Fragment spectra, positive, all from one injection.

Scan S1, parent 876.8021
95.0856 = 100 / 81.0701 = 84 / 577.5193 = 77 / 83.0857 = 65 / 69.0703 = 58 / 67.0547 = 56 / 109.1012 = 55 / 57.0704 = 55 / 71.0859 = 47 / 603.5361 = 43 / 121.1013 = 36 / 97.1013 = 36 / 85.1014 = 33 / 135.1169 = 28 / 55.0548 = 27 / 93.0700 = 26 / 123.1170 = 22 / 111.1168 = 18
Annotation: Lipid: TG 52:2 (C55H102O6, [M+NH4]+). Observed at 226 s.
Peak formulas, by exact mass: m/z 55.0548 C4H7+ | m/z 57.0704 C4H9+ | m/z 67.0547 C5H7+ | m/z 69.0703 C5H9+ | m/z 71.0859 C5H11+ | m/z 81.0701 C6H9+ | m/z 83.0857 C6H11+ | m/z 85.1014 C6H13+ | m/z 93.0700 C7H9+ | m/z 95.0856 C7H11+ | m/z 97.1013 C7H13+ | m/z 109.1012 C8H13+ | m/z 111.1168 C8H15+ | m/z 121.1013 C9H13+ | m/z 123.1170 C9H15+ | m/z 135.1169 C10H15+ | m/z 577.5193 C37H69O4+ | m/z 603.5361 C39H71O4+

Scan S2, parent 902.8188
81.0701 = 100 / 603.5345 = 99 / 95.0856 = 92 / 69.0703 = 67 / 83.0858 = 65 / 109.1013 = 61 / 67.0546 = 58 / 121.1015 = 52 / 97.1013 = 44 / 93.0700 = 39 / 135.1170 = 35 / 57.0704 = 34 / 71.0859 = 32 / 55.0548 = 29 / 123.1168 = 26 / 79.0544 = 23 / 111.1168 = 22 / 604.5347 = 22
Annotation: Level 3: TG 54:3 | C57H104O6 | [M+NH4]+. Observed at 245 s.
Peak formulas, by exact mass: m/z 55.0548 C4H7+ | m/z 57.0704 C4H9+ | m/z 67.0546 C5H7+ | m/z 69.0703 C5H9+ | m/z 71.0859 C5H11+ | m/z 79.0544 C6H7+ | m/z 81.0701 C6H9+ | m/z 83.0858 C6H11+ | m/z 93.0700 C7H9+ | m/z 95.0856 C7H11+ | m/z 97.1013 C7H13+ | m/z 109.1013 C8H13+ | m/z 111.1168 C8H15+ | m/z 121.1015 C9H13+ | m/z 123.1168 C9H15+ | m/z 135.1170 C10H15+ | m/z 603.5345 C39H71O4+

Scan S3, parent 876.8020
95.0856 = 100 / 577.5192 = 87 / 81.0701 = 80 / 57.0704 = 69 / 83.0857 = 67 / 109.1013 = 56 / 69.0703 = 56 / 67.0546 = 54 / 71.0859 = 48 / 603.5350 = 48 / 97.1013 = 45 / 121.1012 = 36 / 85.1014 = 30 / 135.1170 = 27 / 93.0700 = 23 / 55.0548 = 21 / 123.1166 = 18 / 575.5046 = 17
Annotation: Level 3: TG 52:2 | C55H102O6 | [M+NH4]+. Observed at 257 s.
Peak formulas, by exact mass: m/z 55.0548 C4H7+ | m/z 57.0704 C4H9+ | m/z 67.0546 C5H7+ | m/z 69.0703 C5H9+ | m/z 71.0859 C5H11+ | m/z 81.0701 C6H9+ | m/z 83.0857 C6H11+ | m/z 85.1014 C6H13+ | m/z 93.0700 C7H9+ | m/z 95.0856 C7H11+ | m/z 97.1013 C7H13+ | m/z 109.1013 C8H13+ | m/z 121.1012 C9H13+ | m/z 123.1166 C9H15+ | m/z 135.1170 C10H15+ | m/z 575.5046 C37H67O4+ | m/z 577.5192 C37H69O4+ | m/z 603.5350 C39H71O4+

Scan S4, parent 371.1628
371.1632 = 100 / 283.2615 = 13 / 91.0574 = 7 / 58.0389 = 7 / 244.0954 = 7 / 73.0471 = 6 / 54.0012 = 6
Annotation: No confident match or formula. Observed at 274 s.

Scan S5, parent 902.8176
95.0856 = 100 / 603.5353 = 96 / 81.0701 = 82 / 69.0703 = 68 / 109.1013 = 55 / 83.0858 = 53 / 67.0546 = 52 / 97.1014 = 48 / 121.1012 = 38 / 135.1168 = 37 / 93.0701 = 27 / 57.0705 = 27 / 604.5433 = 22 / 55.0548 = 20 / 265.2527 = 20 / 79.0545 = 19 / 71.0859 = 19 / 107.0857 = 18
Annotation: [M+NH4]+ of TG 54:3, C57H104O6 (rule-based lipid annotation). Observed at 275 s.
Peak formulas, by exact mass: m/z 55.0548 C4H7+ | m/z 57.0705 C4H9+ | m/z 67.0546 C5H7+ | m/z 69.0703 C5H9+ | m/z 71.0859 C5H11+ | m/z 79.0545 C6H7+ | m/z 81.0701 C6H9+ | m/z 83.0858 C6H11+ | m/z 93.0701 C7H9+ | m/z 95.0856 C7H11+ | m/z 97.1014 C7H13+ | m/z 107.0857 C8H11+ | m/z 109.1013 C8H13+ | m/z 121.1012 C9H13+ | m/z 135.1168 C10H15+ | m/z 265.2527 C18H33O+ | m/z 603.5353 C39H71O4+ | m/z 604.5433 C39H72O4+•

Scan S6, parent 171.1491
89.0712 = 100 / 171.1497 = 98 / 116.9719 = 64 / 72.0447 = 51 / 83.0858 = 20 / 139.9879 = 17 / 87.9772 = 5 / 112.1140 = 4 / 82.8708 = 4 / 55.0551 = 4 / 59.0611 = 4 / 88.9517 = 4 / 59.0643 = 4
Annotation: C9H19N2O+; most likely C9H18N2O as [M+H]+. No structure assigned. Observed at 281 s.
Peak formulas, by exact mass: m/z 55.0551 C4H7+ | m/z 59.0611 C2H7N2+ | m/z 72.0447 C3H6NO+ loss of C6H13N | m/z 83.0858 C6H11+ loss of C3H8N2O | m/z 89.0712 C3H9N2O+ loss of C6H10 | m/z 171.1497 precursor
Possible structures for C9H18N2O [M+H]+ (probability): 3-Cyclohexyl-1,1-dimethylurea, CN(C)C(=O)NC1CCCCC1: 0.33 | something else: 0.67

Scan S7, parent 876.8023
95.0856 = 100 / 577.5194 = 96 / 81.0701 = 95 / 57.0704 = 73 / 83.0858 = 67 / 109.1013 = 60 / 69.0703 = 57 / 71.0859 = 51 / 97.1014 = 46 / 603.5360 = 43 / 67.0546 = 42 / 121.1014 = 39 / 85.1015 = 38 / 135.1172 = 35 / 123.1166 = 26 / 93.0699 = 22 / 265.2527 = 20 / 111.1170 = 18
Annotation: Level 3: TG 52:2 | C55H102O6 | [M+NH4]+. Observed at 287 s.
Peak formulas, by exact mass: m/z 57.0704 C4H9+ | m/z 67.0546 C5H7+ | m/z 69.0703 C5H9+ | m/z 71.0859 C5H11+ | m/z 81.0701 C6H9+ | m/z 83.0858 C6H11+ | m/z 85.1015 C6H13+ | m/z 93.0699 C7H9+ | m/z 95.0856 C7H11+ | m/z 97.1014 C7H13+ | m/z 109.1013 C8H13+ | m/z 111.1170 C8H15+ | m/z 121.1014 C9H13+ | m/z 123.1166 C9H15+ | m/z 135.1172 C10H15+ | m/z 265.2527 C18H33O+ | m/z 577.5194 C37H69O4+ | m/z 603.5360 C39H71O4+

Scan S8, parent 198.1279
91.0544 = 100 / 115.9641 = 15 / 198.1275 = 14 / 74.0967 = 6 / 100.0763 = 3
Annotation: Ion formula C14H16N+; adduct and structure open. Observed at 307 s.
Peak formulas, by exact mass: m/z 91.0544 C7H7+ | m/z 198.1275 precursor

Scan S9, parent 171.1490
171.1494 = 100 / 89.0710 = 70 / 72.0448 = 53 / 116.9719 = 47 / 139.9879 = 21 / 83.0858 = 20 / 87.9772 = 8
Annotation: C9H19N2O+; most likely C9H18N2O as [M+H]+. No structure assigned. Observed at 313 s.
Peak formulas, by exact mass: m/z 72.0448 C3H6NO+ loss of C6H13N | m/z 83.0858 C6H11+ loss of C3H8N2O | m/z 89.0710 C3H9N2O+ loss of C6H10 | m/z 171.1494 precursor
Possible structures for C9H18N2O [M+H]+ (probability): 3-Cyclohexyl-1,1-dimethylurea, CN(C)C(=O)NC1CCCCC1: 0.33 | something else: 0.67

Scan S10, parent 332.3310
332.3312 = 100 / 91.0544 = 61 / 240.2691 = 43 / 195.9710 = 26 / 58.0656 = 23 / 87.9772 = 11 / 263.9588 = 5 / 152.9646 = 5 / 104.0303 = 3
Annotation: [M]+ of C23H42N: Benzyl-dimethyl-tetradecylammonium, CCCCCCCCCCCCCC[N+](C)(C)Cc1ccccc1, or an isomer much like it. Likely class: Benzene and substituted derivatives. Observed at 333 s.
Peak formulas, by exact mass: m/z 58.0656 C3H8N+ | m/z 91.0544 C7H7+ | m/z 240.2691 C16H34N+ loss of C7H8 | m/z 332.3312 precursor
Possible structures for C23H42N [M]+ (probability): Benzyl-dimethyl-tetradecylammonium, CCCCCCCCCCCCCC[N+](C)(C)Cc1ccccc1: 0.97 | something else: 0.03

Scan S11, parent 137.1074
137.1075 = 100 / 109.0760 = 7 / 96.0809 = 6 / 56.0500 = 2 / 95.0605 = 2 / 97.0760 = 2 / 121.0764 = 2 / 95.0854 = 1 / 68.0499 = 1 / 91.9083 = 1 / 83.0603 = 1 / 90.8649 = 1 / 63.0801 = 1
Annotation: Ion formula C8H13N2+; adduct and structure open. Observed at 334 s.
Peak formulas, by exact mass: m/z 56.0500 C3H6N+ loss of C5H7N | m/z 68.0499 C4H6N+ loss of C4H7N | m/z 83.0603 C4H7N2+ loss of C4H6 | m/z 95.0605 C5H7N2+ loss of C3H6 | m/z 95.0854 C7H11+ loss of CH2N2 | m/z 96.0809 C6H10N+ loss of C2H3N | m/z 97.0760 C5H9N2+ loss of C3H4 | m/z 109.0760 C6H9N2+ loss of C2H4 | m/z 121.0764 C7H9N2+ loss of CH4 | m/z 137.1075 precursor

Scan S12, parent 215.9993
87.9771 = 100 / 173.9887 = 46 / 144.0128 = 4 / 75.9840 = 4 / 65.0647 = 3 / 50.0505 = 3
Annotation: No confident match or formula. Observed at 335 s.

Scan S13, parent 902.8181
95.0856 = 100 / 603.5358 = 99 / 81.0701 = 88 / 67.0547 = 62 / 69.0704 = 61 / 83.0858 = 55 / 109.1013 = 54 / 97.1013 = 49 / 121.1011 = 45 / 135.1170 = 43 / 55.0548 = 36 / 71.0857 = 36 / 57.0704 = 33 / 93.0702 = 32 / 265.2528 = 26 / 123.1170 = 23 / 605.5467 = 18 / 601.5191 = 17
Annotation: triacylglycerol; TG 54:3; C57H104O6; [M+NH4]+. Observed at 336 s.
Peak formulas, by exact mass: m/z 55.0548 C4H7+ | m/z 57.0704 C4H9+ | m/z 67.0547 C5H7+ | m/z 69.0704 C5H9+ | m/z 71.0857 C5H11+ | m/z 81.0701 C6H9+ | m/z 83.0858 C6H11+ | m/z 93.0702 C7H9+ | m/z 95.0856 C7H11+ | m/z 97.1013 C7H13+ | m/z 109.1013 C8H13+ | m/z 121.1011 C9H13+ | m/z 123.1170 C9H15+ | m/z 135.1170 C10H15+ | m/z 265.2528 C18H33O+ | m/z 601.5191 C39H69O4+ | m/z 603.5358 C39H71O4+

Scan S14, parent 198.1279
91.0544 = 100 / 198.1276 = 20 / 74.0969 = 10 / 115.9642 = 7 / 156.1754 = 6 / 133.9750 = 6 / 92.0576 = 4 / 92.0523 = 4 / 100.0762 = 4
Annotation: Ion formula C14H16N+; adduct and structure open. Observed at 339 s.
Peak formulas, by exact mass: m/z 91.0544 C7H7+ | m/z 198.1276 precursor

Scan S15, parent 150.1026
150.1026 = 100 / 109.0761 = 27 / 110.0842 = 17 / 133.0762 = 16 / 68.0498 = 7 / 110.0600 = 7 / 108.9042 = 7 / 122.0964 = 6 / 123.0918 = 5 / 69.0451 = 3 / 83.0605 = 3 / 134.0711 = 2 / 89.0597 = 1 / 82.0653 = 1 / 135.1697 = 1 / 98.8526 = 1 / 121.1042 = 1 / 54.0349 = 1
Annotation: Ion formula C8H12N3+; adduct and structure open. Observed at 341 s.
Peak formulas, by exact mass: m/z 68.0498 C4H6N+ loss of C4H6N2 | m/z 69.0451 C3H5N2+ loss of C5H7N | m/z 82.0653 C5H8N+ loss of C3H4N2 | m/z 83.0605 C4H7N2+ loss of C4H5N | m/z 109.0761 C6H9N2+ loss of C2H3N | m/z 123.0918 C7H11N2+ loss of HCN | m/z 133.0762 C8H9N2+ loss of NH3 | m/z 134.0711 C7H8N3+ loss of CH4 | m/z 150.1026 precursor

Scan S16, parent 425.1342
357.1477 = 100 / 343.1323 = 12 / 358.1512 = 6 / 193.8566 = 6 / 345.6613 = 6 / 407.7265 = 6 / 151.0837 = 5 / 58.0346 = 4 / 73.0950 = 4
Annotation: Not annotated. Observed at 344 s.

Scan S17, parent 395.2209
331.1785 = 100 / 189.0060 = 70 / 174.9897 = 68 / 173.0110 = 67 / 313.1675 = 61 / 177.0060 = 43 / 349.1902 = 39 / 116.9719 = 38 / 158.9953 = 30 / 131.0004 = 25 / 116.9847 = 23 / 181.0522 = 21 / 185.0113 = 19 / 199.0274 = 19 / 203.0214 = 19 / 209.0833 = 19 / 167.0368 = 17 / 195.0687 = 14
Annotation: Unassigned. Observed at 648 s.

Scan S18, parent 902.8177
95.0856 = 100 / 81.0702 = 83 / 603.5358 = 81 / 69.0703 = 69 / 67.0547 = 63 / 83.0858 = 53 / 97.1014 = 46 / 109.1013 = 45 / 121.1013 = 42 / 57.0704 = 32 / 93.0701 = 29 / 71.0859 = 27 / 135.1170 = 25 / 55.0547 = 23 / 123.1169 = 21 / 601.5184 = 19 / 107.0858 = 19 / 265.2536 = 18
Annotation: Lipid: TG 54:3 (C57H104O6, [M+NH4]+). Observed at 663 s.
Peak formulas, by exact mass: m/z 55.0547 C4H7+ | m/z 57.0704 C4H9+ | m/z 67.0547 C5H7+ | m/z 69.0703 C5H9+ | m/z 71.0859 C5H11+ | m/z 81.0702 C6H9+ | m/z 83.0858 C6H11+ | m/z 93.0701 C7H9+ | m/z 95.0856 C7H11+ | m/z 97.1014 C7H13+ | m/z 107.0858 C8H11+ | m/z 109.1013 C8H13+ | m/z 121.1013 C9H13+ | m/z 123.1169 C9H15+ | m/z 135.1170 C10H15+ | m/z 265.2536 C18H33O+ | m/z 601.5184 C39H69O4+ | m/z 603.5358 C39H71O4+

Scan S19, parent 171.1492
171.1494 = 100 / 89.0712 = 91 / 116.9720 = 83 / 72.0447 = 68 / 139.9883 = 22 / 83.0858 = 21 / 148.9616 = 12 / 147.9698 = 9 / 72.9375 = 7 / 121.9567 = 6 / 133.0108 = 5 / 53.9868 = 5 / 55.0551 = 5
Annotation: C9H19N2O+; most likely C9H18N2O as [M+H]+. No structure assigned. Observed at 718 s.
Peak formulas, by exact mass: m/z 55.0551 C4H7+ | m/z 72.0447 C3H6NO+ loss of C6H13N | m/z 83.0858 C6H11+ loss of C3H8N2O | m/z 89.0712 C3H9N2O+ loss of C6H10 | m/z 171.1494 precursor
Possible structures for C9H18N2O [M+H]+ (probability): 3-Cyclohexyl-1,1-dimethylurea, CN(C)C(=O)NC1CCCCC1: 0.28 | something else: 0.72

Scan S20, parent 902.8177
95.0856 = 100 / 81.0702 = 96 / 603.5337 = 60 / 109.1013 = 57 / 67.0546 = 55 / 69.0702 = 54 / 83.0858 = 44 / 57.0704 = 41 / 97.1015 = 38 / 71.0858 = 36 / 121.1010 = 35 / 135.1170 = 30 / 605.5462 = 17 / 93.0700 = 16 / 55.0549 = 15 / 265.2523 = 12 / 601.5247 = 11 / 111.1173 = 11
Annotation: Level 3: TG 54:3 | C57H104O6 | [M+NH4]+. Observed at 732 s.
Peak formulas, by exact mass: m/z 55.0549 C4H7+ | m/z 57.0704 C4H9+ | m/z 67.0546 C5H7+ | m/z 69.0702 C5H9+ | m/z 71.0858 C5H11+ | m/z 81.0702 C6H9+ | m/z 83.0858 C6H11+ | m/z 93.0700 C7H9+ | m/z 95.0856 C7H11+ | m/z 97.1015 C7H13+ | m/z 109.1013 C8H13+ | m/z 111.1173 C8H15+ | m/z 121.1010 C9H13+ | m/z 135.1170 C10H15+ | m/z 265.2523 C18H33O+ | m/z 603.5337 C39H71O4+

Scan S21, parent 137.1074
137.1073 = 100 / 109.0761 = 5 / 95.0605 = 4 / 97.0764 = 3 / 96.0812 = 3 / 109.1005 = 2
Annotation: Ion formula C8H13N2+; adduct and structure open. Observed at 741 s.
Peak formulas, by exact mass: m/z 95.0605 C5H7N2+ loss of C3H6 | m/z 96.0812 C6H10N+ loss of C2H3N | m/z 97.0764 C5H9N2+ loss of C3H4 | m/z 109.0761 C6H9N2+ loss of C2H4 | m/z 137.1073 precursor

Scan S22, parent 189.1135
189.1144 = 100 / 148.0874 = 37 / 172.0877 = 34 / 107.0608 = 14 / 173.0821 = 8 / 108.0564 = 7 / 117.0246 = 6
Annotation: Ion formula C10H13N4+; adduct and structure open. Observed at 742 s.
Peak formulas, by exact mass: m/z 107.0608 C6H7N2+ loss of C4H6N2 | m/z 108.0564 C5H6N3+ loss of C5H7N | m/z 148.0874 C8H10N3+ loss of C2H3N | m/z 172.0877 C10H10N3+ loss of NH3 | m/z 173.0821 C9H9N4+ loss of CH4 | m/z 189.1144 precursor

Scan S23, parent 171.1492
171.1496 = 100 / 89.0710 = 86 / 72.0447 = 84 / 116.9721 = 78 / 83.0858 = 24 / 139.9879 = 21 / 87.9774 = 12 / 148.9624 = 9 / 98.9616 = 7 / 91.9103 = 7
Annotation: C9H19N2O+; most likely C9H18N2O as [M+H]+. No structure assigned. Observed at 749 s.
Peak formulas, by exact mass: m/z 72.0447 C3H6NO+ loss of C6H13N | m/z 83.0858 C6H11+ loss of C3H8N2O | m/z 89.0710 C3H9N2O+ loss of C6H10 | m/z 171.1496 precursor
Possible structures for C9H18N2O [M+H]+ (probability): 3-Cyclohexyl-1,1-dimethylurea, CN(C)C(=O)NC1CCCCC1: 0.28 | something else: 0.72

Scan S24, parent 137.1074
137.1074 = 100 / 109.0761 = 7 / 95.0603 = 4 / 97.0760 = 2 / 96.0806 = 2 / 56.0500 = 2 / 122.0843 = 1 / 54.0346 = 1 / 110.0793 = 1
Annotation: Ion formula C8H13N2+; adduct and structure open. Observed at 771 s.
Peak formulas, by exact mass: m/z 54.0346 C3H4N+ loss of C5H9N | m/z 56.0500 C3H6N+ loss of C5H7N | m/z 95.0603 C5H7N2+ loss of C3H6 | m/z 96.0806 C6H10N+ loss of C2H3N | m/z 97.0760 C5H9N2+ loss of C3H4 | m/z 109.0761 C6H9N2+ loss of C2H4 | m/z 122.0843 C7H10N2+• | m/z 137.1074 precursor
Possible structures for C8H12N2 [M+H]+ (probability): 2-Isopropyl-5-methylpyrazine, Cc1cnc(C(C)C)cn1: 0.17 | 2-ethyl-3,5-dimethylpyrazine, CCc1ncc(C)nc1C: 0.08 | 2,3,5,6-Tetramethylpyrazine, Cc1nc(C)c(C)nc1C: 0.06 | 3-Ethyl-2,5-dimethylpyrazine, CCc1nc(C)cnc1C: 0.04 | something else: 0.65

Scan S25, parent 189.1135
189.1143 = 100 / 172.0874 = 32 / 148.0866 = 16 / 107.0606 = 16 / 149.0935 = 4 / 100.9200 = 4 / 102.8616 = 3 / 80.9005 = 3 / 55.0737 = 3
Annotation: Ion formula C10H13N4+; adduct and structure open. Observed at 772 s.
Peak formulas, by exact mass: m/z 107.0606 C6H7N2+ loss of C4H6N2 | m/z 148.0866 C8H10N3+ loss of C2H3N | m/z 172.0874 C10H10N3+ loss of NH3 | m/z 189.1143 precursor

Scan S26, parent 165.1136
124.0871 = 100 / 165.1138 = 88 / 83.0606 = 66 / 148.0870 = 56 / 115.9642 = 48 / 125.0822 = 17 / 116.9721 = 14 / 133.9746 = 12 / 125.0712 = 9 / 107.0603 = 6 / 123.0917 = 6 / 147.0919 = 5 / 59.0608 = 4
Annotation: Ion formula C8H13N4+; adduct and structure open. Observed at 775 s.
Peak formulas, by exact mass: m/z 83.0606 C4H7N2+ loss of C4H6N2 | m/z 107.0603 C6H7N2+ loss of C2H6N2 | m/z 123.0917 C7H11N2+ loss of CH2N2 | m/z 124.0871 C6H10N3+ loss of C2H3N | m/z 125.0822 C5H9N4+ loss of C3H4 | m/z 148.0870 C8H10N3+ loss of NH3 | m/z 165.1138 precursor

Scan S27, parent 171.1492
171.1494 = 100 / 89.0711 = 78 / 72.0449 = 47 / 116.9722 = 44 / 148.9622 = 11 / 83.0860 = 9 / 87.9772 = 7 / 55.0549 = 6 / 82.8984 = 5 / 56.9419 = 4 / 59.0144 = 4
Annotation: C9H19N2O+; most likely C9H18N2O as [M+H]+. No structure assigned. Observed at 779 s.
Peak formulas, by exact mass: m/z 55.0549 C4H7+ | m/z 72.0449 C3H6NO+ loss of C6H13N | m/z 83.0860 C6H11+ loss of C3H8N2O | m/z 89.0711 C3H9N2O+ loss of C6H10 | m/z 171.1494 precursor
Possible structures for C9H18N2O [M+H]+ (probability): 3-Cyclohexyl-1,1-dimethylurea, CN(C)C(=O)NC1CCCCC1: 0.28 | something else: 0.72

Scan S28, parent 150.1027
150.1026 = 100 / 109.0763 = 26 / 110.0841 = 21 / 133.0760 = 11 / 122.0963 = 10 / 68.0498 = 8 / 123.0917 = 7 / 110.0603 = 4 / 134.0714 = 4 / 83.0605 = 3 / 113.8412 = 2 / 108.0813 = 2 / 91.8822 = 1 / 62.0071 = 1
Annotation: Ion formula C8H12N3+; adduct and structure open. Observed at 796 s.
Peak formulas, by exact mass: m/z 68.0498 C4H6N+ loss of C4H6N2 | m/z 83.0605 C4H7N2+ loss of C4H5N | m/z 108.0813 C7H10N+ loss of CH2N2 | m/z 109.0763 C6H9N2+ loss of C2H3N | m/z 123.0917 C7H11N2+ loss of HCN | m/z 133.0760 C8H9N2+ loss of NH3 | m/z 134.0714 C7H8N3+ loss of CH4 | m/z 150.1026 precursor

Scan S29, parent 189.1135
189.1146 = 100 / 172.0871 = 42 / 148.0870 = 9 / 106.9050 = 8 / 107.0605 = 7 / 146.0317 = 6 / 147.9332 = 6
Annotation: Ion formula C10H13N4+; adduct and structure open. Observed at 803 s.
Peak formulas, by exact mass: m/z 107.0605 C6H7N2+ loss of C4H6N2 | m/z 148.0870 C8H10N3+ loss of C2H3N | m/z 172.0871 C10H10N3+ loss of NH3 | m/z 189.1146 precursor

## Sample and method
MS platform: Q Exactive
Run type: blank
Project: ABX 3D Mouse Plates 22-28
